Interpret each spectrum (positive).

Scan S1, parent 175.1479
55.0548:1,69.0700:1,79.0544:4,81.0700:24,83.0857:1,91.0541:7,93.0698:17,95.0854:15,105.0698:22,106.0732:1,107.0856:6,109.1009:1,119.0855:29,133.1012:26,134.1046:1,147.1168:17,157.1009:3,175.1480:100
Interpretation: Fragment formulas: 147.1168 C11H15+, 133.1012 C10H13+, 119.0855 C9H11+, 105.0698 C8H9+, 93.0698 C7H9+, 81.0700 C6H9+. The ion is C13H19+. Estimated probability 1.00. RT = 347 s

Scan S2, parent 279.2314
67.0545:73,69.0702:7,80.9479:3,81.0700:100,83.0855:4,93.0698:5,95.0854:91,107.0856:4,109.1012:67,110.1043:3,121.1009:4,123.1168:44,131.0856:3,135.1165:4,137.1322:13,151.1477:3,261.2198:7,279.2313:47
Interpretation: Assigned ions: 109.1012 C8H13+, 95.0854 C7H11+, 81.0700 C6H9+, 67.0545 C5H7+. The ion is C18H31O2+. Class: Fatty Acyls. Estimated probability 1.00. RT = 446 s

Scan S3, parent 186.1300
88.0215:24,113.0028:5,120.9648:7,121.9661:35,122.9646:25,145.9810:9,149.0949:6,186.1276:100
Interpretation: Not annotated. RT = 514 s

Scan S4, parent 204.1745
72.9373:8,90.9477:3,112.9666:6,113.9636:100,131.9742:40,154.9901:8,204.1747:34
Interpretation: Unknown. RT = 523 s

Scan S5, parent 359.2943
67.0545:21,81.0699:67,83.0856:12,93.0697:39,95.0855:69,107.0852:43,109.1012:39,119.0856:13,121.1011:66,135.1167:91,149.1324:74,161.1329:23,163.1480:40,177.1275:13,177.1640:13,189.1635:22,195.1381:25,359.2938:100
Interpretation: Main product ions: 149.1324 C11H17+, 135.1167 C10H15+, 95.0855 C7H11+. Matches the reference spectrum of Lithocholic acid. Formula C24H40O3, ion [M+H-H2O]+, structure CC(CCC(=O)O)C1CCC2C3CCC4CC(O)CCC4(C)C3CCC12C. A positional isomer or stereoisomer could give the same spectrum. Belongs to Lipids and lipid-like molecules > Steroids and steroid derivatives. RT = 395 s

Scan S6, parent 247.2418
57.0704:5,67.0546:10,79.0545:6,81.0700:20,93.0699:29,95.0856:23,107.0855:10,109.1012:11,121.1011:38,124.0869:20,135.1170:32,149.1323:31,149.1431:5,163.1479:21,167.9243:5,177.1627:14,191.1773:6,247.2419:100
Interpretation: Assigned ions: 163.1479 C12H19+, 149.1323 C11H17+, 135.1170 C10H15+, 121.1011 C9H13+, 95.0856 C7H11+, 93.0699 C7H9+. The ion is C18H31+. Estimated probability 1.00. RT = 422 s

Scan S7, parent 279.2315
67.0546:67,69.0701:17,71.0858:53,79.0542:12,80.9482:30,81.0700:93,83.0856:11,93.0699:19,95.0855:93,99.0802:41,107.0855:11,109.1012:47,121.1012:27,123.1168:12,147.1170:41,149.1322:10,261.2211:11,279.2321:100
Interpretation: Main product ions: 147.1170 C11H15+, 109.1012 C8H13+, 95.0855 C7H11+, 81.0700 C6H9+, 71.0858 C5H11+, 67.0546 C5H7+. The ion is C18H31O2+. Estimated probability 1.00. RT = 408 s

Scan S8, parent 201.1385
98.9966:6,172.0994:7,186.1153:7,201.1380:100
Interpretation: C13H17N2+; most likely C13H16N2 as [M+H]+. No structure assigned. Estimated probability 0.92. RT = 680 s

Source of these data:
Species: Rattus
Instrument: Q Exactive
Preparation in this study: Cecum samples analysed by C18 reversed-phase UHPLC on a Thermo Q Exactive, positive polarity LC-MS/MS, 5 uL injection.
Method: C18 reversed-phase UHPLC, Q Exactive, positive mode
Material: cecum
Dataset: SEED - Rat Cecum
